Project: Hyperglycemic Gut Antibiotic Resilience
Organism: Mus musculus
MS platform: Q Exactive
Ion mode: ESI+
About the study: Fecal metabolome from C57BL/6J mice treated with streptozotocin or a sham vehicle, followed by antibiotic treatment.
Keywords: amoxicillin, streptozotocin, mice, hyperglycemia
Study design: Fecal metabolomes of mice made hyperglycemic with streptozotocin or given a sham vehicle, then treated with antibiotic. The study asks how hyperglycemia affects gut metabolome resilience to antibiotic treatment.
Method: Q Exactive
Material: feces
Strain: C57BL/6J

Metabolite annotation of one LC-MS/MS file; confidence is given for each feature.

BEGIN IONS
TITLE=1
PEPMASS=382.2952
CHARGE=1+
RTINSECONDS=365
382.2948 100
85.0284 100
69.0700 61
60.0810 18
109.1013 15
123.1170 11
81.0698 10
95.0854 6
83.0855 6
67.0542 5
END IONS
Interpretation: Level 3: related to CAR 18:2, with -C3H6 (-42.0470 Da). That gives C22H39NO4 ([M+H]+). Most simply C3H6 fewer (shorter chain), position undetermined. The formula is firmer than the structure.
Peak formulas, by exact mass: 60.0810 = C3H10N+; 67.0542 = C5H7+; 69.0700 = C5H9+; 81.0698 = C6H9+; 83.0855 = C6H11+; 85.0284 = C4H5O2+; 95.0854 = C7H11+; 109.1013 = C8H13+; 123.1170 = C9H15+; 382.2948 = C22H40NO4+ (precursor)

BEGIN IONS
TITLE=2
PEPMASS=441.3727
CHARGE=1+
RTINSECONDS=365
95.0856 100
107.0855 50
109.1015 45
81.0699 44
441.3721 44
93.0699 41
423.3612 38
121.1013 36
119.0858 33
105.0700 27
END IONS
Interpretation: The ion is C30H49O2+. Confidence 1.00.
Peak formulas, by exact mass: 81.0699 = C6H9+; 93.0699 = C7H9+; 95.0856 = C7H11+; 105.0700 = C8H9+; 107.0855 = C8H11+; 109.1015 = C8H13+; 119.0858 = C9H11+; 121.1013 = C9H13+; 423.3612 = C30H47O+ (loss of H2O); 441.3721 = C30H49O2+ (precursor)

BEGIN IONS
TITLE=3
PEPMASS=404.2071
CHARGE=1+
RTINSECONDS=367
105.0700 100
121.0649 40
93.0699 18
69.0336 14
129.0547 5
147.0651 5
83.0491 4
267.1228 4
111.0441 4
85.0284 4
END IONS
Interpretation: C22H30NO6+; most likely C22H26O6 as [M+NH4]+. No structure assigned. Confidence 0.98.
Candidates for C22H26O6 [M+NH4]+, with the chance of each: Cc1ccc(C2OC3COC(c4ccc(C)cc4)OC3C(C(O)CO)O2)cc1 0.47; Cc1ccc(C2OCC(C(O)C(O)C3COC(c4ccc(C)cc4)O3)O2)cc1 0.09; Cc1ccccc1C1OC2COC(c3ccccc3C)OC2C(C(O)CO)O1 0.04; Cc1ccc(C2OCC(C3OC(c4ccc(C)cc4)OC3C(O)CO)O2)cc1 0.03; something else 0.37
Peak formulas, by exact mass: 69.0336 = C4H5O+; 83.0491 = C5H7O+; 93.0699 = C7H9+; 105.0700 = C8H9+; 111.0441 = C6H7O2+; 121.0649 = C8H9O+; 129.0547 = C6H9O3+; 147.0651 = C6H11O4+; 267.1228 = C14H19O5+

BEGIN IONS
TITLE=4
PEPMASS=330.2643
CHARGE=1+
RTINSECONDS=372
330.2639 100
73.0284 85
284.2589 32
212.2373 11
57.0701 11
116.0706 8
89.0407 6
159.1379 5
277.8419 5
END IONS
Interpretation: The ion is C18H36NO4+. Confidence 0.99.
Peak formulas, by exact mass: 57.0701 = C4H9+; 73.0284 = C3H5O2+; 116.0706 = C5H10NO2+; 159.1379 = C9H19O2+; 212.2373 = C14H30N+; 284.2589 = C17H34NO2+ (loss of CH2O2); 330.2639 = C18H36NO4+ (precursor)

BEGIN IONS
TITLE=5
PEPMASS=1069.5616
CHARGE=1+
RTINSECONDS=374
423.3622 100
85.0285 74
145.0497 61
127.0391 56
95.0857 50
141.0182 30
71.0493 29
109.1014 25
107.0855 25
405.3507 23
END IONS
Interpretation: Soyasaponin bg, CC1=C(O)C(=O)CC(OC2CC(C)(C)CC3C4=CCC5C6(C)CCC(OC7OC(C(=O)O)C(O)C(O)C7OC7OC(CO)C(O)C(O)C7OC7OC(C)C(O)C(O)C7O)C(C)(CO)C6CCC5(C)C4(C)CCC23C)O1 or a close isomer (C54H84O21, [M+H]+). Confidence 0.91.
Candidates, with the chance of each: Soyasaponin bg, CC1=C(O)C(=O)CC(OC2CC(C)(C)CC3C4=CCC5C6(C)CCC(OC7OC(C(=O)O)C(O)C(O)C7OC7OC(CO)C(O)C(O)C7OC7OC(C)C(O)C(O)C7O)C(C)(CO)C6CCC5(C)C4(C)CCC23C)O1 as [M+H]+ 0.22; Primulic acid, CC1OC(OC2C(OC3CCC4(C)C(CCC5(C)C4CC=C4C6CC(C)(C)CCC6(CO)C(O)CC45C)C3(C)C)OC(C(=O)O)C(OC3OC(COC4OC(CO)C(O)C(O)C4O)C(O)C(O)C3O)C2O)C(O)C(O)C1O as [M+H-2H2O]+ 0.03; something else 0.75
Peak formulas, by exact mass: 71.0493 = C4H7O+; 85.0285 = C4H5O2+; 95.0857 = C7H11+; 107.0855 = C8H11+; 109.1014 = C8H13+; 127.0391 = C6H7O3+; 141.0182 = C6H5O4+; 145.0497 = C6H9O4+; 405.3507 = C30H45+; 423.3622 = C30H47O+

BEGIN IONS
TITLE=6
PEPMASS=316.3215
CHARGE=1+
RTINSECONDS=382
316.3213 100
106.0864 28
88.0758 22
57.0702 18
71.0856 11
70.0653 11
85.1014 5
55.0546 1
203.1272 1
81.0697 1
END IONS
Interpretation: The ion is C19H42NO2+. Confidence 1.00.
Peak formulas, by exact mass: 57.0702 = C4H9+; 71.0856 = C5H11+; 85.1014 = C6H13+; 316.3213 = C19H42NO2+ (precursor)

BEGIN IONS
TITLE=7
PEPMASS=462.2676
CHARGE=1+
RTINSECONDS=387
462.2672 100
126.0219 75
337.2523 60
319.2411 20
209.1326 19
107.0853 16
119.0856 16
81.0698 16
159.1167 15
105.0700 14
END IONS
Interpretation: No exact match. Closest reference: Taurocholic acid, CC(CCC(=O)NCCS(=O)(=O)O)C1CCC2C3C(O)CC4CC(O)CCC4(C)C3CC(O)C12C ([M+H-2H2O]+ 480.2778), shifted by -18.0106 (-H2O). Ion formula C26H40NO4S+. The link is tentative.
Peak formulas, by exact mass: 81.0698 = C6H9+; 105.0700 = C8H9+; 107.0853 = C8H11+; 119.0856 = C9H11+; 126.0219 = C2H8NO3S+; 159.1167 = C12H15+; 209.1326 = C16H17+; 319.2411 = C24H31+; 337.2523 = C24H33O+; 462.2672 = C26H40NO4S+ (precursor)

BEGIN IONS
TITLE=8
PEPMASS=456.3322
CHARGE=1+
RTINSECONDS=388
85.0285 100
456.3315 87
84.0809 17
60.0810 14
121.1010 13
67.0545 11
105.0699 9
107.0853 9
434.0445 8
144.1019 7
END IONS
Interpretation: Fragments are those of a acylcarnitine. Mass fits CAR 18:2;O2, C25H45NO6, as [M+H]+.
Peak formulas, by exact mass: 60.0810 = C3H10N+; 67.0545 = C5H7+; 84.0809 = C5H10N+; 85.0285 = C4H5O2+; 105.0699 = C8H9+; 107.0853 = C8H11+; 121.1010 = C9H13+; 144.1019 = C7H14NO2+; 456.3315 = C25H46NO6+ (precursor)

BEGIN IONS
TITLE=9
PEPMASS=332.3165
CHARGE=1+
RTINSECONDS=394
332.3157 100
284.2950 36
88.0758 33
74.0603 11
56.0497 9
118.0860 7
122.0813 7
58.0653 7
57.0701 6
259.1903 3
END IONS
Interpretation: The ion is C19H42NO3+. Confidence 0.97.
Candidates for C19H42NO3 [M]+, with the chance of each: CCCCCCCCCCCCCCC[N+](O)(CCO)CCO (in silico) 0.14; something else 0.86
Peak formulas, by exact mass: 56.0497 = C3H6N+; 57.0701 = C4H9+; 58.0653 = C3H8N+; 74.0603 = C3H8NO+; 88.0758 = C4H10NO+; 118.0860 = C5H12NO2+; 122.0813 = C4H12NO3+; 284.2950 = C18H38NO+ (loss of CH4O2); 332.3157 = C19H42NO3+ (precursor)

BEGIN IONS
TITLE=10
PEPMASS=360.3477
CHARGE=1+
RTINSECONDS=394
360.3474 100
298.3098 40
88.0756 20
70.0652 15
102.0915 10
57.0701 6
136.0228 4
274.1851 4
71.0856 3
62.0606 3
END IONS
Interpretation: C21H46NO3+; most likely C21H45NO3 as [M+H]+. No structure assigned. Likely class: Organonitrogen compounds. Confidence 0.97.
Candidates for C21H45NO3 [M+H]+, with the chance of each: CCCCCCCCCCCCCCCN(CCO)CCOCCO (in silico) 0.22; something else 0.78
Peak formulas, by exact mass: 57.0701 = C4H9+; 62.0606 = C2H8NO+; 70.0652 = C4H8N+; 71.0856 = C5H11+; 88.0756 = C4H10NO+; 102.0915 = C5H12NO+; 298.3098 = C19H40NO+ (loss of C2H6O2); 360.3474 = C21H46NO3+ (precursor)

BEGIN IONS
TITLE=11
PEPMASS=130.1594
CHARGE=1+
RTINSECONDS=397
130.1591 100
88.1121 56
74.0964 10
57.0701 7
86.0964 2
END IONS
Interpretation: The ion is C8H20N+. Likely class: Organonitrogen compounds. Possibly formed in the source. Confidence 1.00.
Peak formulas, by exact mass: 57.0701 = C4H9+ (loss of C4H11N); 74.0964 = C4H12N+ (loss of C4H8); 88.1121 = C5H14N+ (loss of C3H6); 130.1591 = C8H20N+ (precursor)

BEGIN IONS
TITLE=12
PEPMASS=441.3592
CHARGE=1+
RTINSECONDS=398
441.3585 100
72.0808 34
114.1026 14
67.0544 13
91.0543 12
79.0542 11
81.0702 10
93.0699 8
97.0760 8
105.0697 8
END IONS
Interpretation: C27H45N4O+; most likely C27H44N4O as [M+H]+. No structure assigned. Confidence 0.91.
Peak formulas, by exact mass: 67.0544 = C5H7+; 72.0808 = C4H10N+; 79.0542 = C6H7+; 81.0702 = C6H9+; 91.0543 = C7H7+; 93.0699 = C7H9+; 97.0760 = C5H9N2+; 105.0697 = C8H9+; 114.1026 = C5H12N3+; 441.3585 = C27H45N4O+ (precursor)

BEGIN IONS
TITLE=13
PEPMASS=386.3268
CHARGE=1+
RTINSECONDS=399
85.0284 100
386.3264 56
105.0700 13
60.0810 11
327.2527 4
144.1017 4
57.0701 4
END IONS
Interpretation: Level 3: CAR 15:0 | C22H43NO4 | [M+H]+. The spectrum gives chain length, not branching or attachment site.
Peak formulas, by exact mass: 60.0810 = C3H10N+; 85.0284 = C4H5O2+; 105.0700 = C8H9+; 386.3264 = C22H44NO4+ (precursor)

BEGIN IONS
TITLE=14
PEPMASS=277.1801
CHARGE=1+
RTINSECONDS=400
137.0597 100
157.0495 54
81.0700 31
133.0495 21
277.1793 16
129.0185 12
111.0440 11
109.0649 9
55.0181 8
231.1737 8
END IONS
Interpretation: The ion is C17H25O3+. Confidence 1.00.
Peak formulas, by exact mass: 55.0181 = C3H3O+; 81.0700 = C6H9+; 109.0649 = C7H9O+; 111.0440 = C6H7O2+; 137.0597 = C8H9O2+; 231.1737 = C16H23O+ (loss of CH2O2); 277.1793 = C17H25O3+ (precursor)

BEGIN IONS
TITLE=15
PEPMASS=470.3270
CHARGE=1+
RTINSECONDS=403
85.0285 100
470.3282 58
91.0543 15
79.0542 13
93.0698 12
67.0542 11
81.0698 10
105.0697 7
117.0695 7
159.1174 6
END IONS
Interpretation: The ion is C29H44NO4+. Likely class: Fatty Acyls. Confidence 0.99.
Peak formulas, by exact mass: 67.0542 = C5H7+; 79.0542 = C6H7+; 81.0698 = C6H9+; 85.0285 = C4H5O2+; 91.0543 = C7H7+; 93.0698 = C7H9+; 105.0697 = C8H9+; 117.0695 = C9H9+; 159.1174 = C12H15+; 470.3282 = C29H44NO4+ (precursor)

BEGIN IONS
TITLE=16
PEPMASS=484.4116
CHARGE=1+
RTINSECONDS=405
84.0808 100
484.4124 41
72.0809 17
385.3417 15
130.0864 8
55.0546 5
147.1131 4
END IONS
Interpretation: C27H54N3O4+; most likely C27H53N3O4 as [M+H]+. No structure assigned. Likely class: Carboxylic acids and derivatives. Confidence 0.98.
Peak formulas, by exact mass: 55.0546 = C4H7+; 72.0809 = C4H10N+; 84.0808 = C5H10N+; 130.0864 = C6H12NO2+; 385.3417 = C22H45N2O3+ (loss of C5H9NO); 484.4124 = C27H54N3O4+ (precursor)

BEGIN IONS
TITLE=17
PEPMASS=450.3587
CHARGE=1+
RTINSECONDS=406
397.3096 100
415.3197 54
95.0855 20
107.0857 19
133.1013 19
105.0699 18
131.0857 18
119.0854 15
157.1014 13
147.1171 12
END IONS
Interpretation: The ion is C27H48NO4+. Confidence 1.00.
Peak formulas, by exact mass: 95.0855 = C7H11+; 105.0699 = C8H9+; 107.0857 = C8H11+; 119.0854 = C9H11+; 131.0857 = C10H11+; 133.1013 = C10H13+; 147.1171 = C11H15+; 157.1014 = C12H13+; 397.3096 = C27H41O2+ (loss of 2 H2O + NH3); 415.3197 = C27H43O3+ (loss of H2O + NH3)

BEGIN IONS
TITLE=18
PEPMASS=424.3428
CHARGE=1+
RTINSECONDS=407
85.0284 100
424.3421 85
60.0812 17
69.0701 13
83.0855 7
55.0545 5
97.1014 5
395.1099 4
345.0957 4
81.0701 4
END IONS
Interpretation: The ion is C25H46NO4+. Confidence 1.00.
Peak formulas, by exact mass: 55.0545 = C4H7+; 60.0812 = C3H10N+; 69.0701 = C5H9+; 81.0701 = C6H9+; 83.0855 = C6H11+; 85.0284 = C4H5O2+; 97.1014 = C7H13+; 424.3421 = C25H46NO4+ (precursor)

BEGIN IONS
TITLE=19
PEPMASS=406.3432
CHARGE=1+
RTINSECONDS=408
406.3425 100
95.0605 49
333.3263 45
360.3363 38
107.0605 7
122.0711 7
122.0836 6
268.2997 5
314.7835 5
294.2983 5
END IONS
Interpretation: C24H44N3O2+; most likely C24H43N3O2 as [M+H]+. No structure assigned. Confidence 0.89.
Candidates for C24H43N3O2 [M+H]+, with the chance of each: CCCCCCCCCCCCCCCCCC1NC(C(=O)O)Cc2[nH]cnc21 (in silico) 0.17; something else 0.83
Peak formulas, by exact mass: 95.0605 = C5H7N2+; 107.0605 = C6H7N2+; 122.0711 = C6H8N3+; 122.0836 = C7H10N2+•; 268.2997 = C18H38N+; 333.3263 = C22H41N2+ (loss of C2H3NO2); 360.3363 = C23H42N3+ (loss of CH2O2); 406.3425 = C24H44N3O2+ (precursor)

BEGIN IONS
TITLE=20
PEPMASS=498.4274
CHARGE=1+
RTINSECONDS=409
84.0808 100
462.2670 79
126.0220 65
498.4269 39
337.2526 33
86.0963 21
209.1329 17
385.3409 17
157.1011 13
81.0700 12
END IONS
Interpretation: C28H56N3O4+; most likely C28H55N3O4 as [M+H]+. No structure assigned. Confidence 0.97.
Peak formulas, by exact mass: 81.0700 = C6H9+; 84.0808 = C5H10N+; 86.0963 = C5H12N+; 157.1011 = C12H13+; 209.1329 = C16H17+; 498.4269 = C28H56N3O4+ (precursor)

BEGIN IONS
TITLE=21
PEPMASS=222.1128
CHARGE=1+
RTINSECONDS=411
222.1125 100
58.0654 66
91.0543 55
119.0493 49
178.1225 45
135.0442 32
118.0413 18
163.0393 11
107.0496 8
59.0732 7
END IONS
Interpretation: The ion is C12H16NO3+. Confidence 1.00.
Peak formulas, by exact mass: 58.0654 = C3H8N+; 91.0543 = C7H7+; 107.0496 = C7H7O+; 118.0413 = C8H6O+•; 119.0493 = C8H7O+; 135.0442 = C8H7O2+ (loss of C4H9NO); 163.0393 = C9H7O3+ (loss of C3H9N); 178.1225 = C11H16NO+ (loss of CO2); 222.1125 = C12H16NO3+ (precursor)

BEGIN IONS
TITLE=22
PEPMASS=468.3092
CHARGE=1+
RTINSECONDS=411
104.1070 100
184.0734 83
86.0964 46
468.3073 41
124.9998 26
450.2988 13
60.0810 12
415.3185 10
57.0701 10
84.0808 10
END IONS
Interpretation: Fragments are those of a lysophosphatidylcholine. Mass fits LPC 14:0, C22H46NO7P, as [M+H]+.
Peak formulas, by exact mass: 57.0701 = C4H9+; 60.0810 = C3H10N+; 84.0808 = C5H10N+; 86.0964 = C5H12N+; 104.1070 = C5H14NO+; 124.9998 = C2H6O4P+; 184.0734 = C5H15NO4P+; 450.2988 = C22H45NO6P+ (loss of H2O); 468.3073 = C22H47NO7P+ (precursor)

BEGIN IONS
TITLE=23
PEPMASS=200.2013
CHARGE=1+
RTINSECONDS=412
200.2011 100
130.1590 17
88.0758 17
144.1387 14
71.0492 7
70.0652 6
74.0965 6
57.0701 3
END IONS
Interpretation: C12H26NO+; most likely C12H25NO as [M+H]+. No structure assigned. Confidence 0.99.
Candidates for C12H25NO [M+H]+, with the chance of each: N,N-dibutylbutanamide, CCCCN(CCCC)C(=O)CCC 0.47; something else 0.53
Peak formulas, by exact mass: 57.0701 = C4H9+; 70.0652 = C4H8N+; 71.0492 = C4H7O+; 74.0965 = C4H12N+; 88.0758 = C4H10NO+; 130.1590 = C8H20N+ (loss of C4H6O); 144.1387 = C8H18NO+ (loss of C4H8); 200.2011 = C12H26NO+ (precursor)

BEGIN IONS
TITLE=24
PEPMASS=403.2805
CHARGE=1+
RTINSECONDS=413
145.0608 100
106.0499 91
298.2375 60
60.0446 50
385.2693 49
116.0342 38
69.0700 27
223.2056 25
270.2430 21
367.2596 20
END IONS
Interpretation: C20H39N2O6+; most likely C20H38N2O6 as [M+H]+. No structure assigned. Likely class: Carboxylic acids and derivatives. Confidence 0.98.
Candidates for C20H38N2O6 [M+H]+, with the chance of each: CC(C)CCCCCCCCCC(O)CC(=O)NCC(=O)NC(CO)C(=O)O (in silico) 0.12; CCCCCCCCCCCCC(O)CC(=O)NCC(=O)NC(CO)C(=O)O (in silico) 0.06; something else 0.82
Peak formulas, by exact mass: 60.0446 = C2H6NO+; 69.0700 = C5H9+; 106.0499 = C3H8NO3+; 116.0342 = C4H6NO3+; 145.0608 = C5H9N2O3+; 223.2056 = C15H27O+; 270.2430 = C16H32NO2+; 298.2375 = C17H32NO3+; 367.2596 = C20H35N2O4+ (loss of 2 H2O); 385.2693 = C20H37N2O5+ (loss of H2O)

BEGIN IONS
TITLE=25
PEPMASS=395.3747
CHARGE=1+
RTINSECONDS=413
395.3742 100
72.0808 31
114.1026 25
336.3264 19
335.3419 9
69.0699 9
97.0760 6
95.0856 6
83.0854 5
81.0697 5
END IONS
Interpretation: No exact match. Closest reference: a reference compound, CCCCCCCCCCCCCC(=O)NCCCCN=C(N)N ([M+H]+ 341.3275), shifted by +54.0470 (+C4H6). Ion C23H47N4O+, neutral C23H46N4O. The formula is firmer than the structure.
Peak formulas, by exact mass: 72.0808 = C4H10N+; 81.0697 = C6H9+; 95.0856 = C7H11+; 97.0760 = C5H9N2+; 114.1026 = C5H12N3+; 335.3419 = C22H43N2+ (loss of CH4N2O); 336.3264 = C22H42NO+ (loss of CH5N3); 395.3742 = C23H47N4O+ (precursor)

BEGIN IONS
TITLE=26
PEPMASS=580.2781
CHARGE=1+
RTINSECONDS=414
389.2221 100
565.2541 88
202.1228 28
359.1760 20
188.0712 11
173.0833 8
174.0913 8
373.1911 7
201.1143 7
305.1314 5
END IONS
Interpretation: Unknown.

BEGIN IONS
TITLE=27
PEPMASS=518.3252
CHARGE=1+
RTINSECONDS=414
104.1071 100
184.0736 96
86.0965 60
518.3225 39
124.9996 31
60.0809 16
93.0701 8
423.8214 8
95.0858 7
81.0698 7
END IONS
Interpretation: lysophosphatidylcholine; LPC 18:3; C26H48NO7P; [M+H]+.
Peak formulas, by exact mass: 60.0809 = C3H10N+; 81.0698 = C6H9+; 86.0965 = C5H12N+; 93.0701 = C7H9+; 95.0858 = C7H11+; 104.1071 = C5H14NO+; 124.9996 = C2H6O4P+; 184.0736 = C5H15NO4P+; 518.3225 = C26H49NO7P+ (precursor)

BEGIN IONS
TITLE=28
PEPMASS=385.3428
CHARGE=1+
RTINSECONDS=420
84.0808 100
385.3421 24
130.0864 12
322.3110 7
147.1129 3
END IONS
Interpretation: C22H45N2O3+; most likely C22H44N2O3 as [M+H]+. No structure assigned. Likely class: Carboxylic acids and derivatives. Confidence 0.99.
Candidates for C22H44N2O3 [M+H]+, with the chance of each: 2-amino-6-(hexadecanoylamino)hexanoic acid, CCCCCCCCCCCCCCCC(=O)NCCCCC(N)C(=O)O 0.18; Lys-C16:0, CCCCCCCCCCCCCCCC(=O)NC(CCCCN)C(=O)O 0.12; something else 0.70
Peak formulas, by exact mass: 84.0808 = C5H10N+; 130.0864 = C6H12NO2+; 322.3110 = C21H40NO+ (loss of CH5NO2); 385.3421 = C22H45N2O3+ (precursor)

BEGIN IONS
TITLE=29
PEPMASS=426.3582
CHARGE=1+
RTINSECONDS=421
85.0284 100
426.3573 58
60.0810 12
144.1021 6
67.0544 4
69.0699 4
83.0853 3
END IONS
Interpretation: The ion is C25H48NO4+. Confidence 1.00.
Peak formulas, by exact mass: 60.0810 = C3H10N+; 85.0284 = C4H5O2+; 144.1021 = C7H14NO2+; 426.3573 = C25H48NO4+ (precursor)

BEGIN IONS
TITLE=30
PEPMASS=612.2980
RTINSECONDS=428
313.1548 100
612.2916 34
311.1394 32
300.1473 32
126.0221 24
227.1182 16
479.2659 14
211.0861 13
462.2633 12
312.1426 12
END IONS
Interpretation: No annotation.
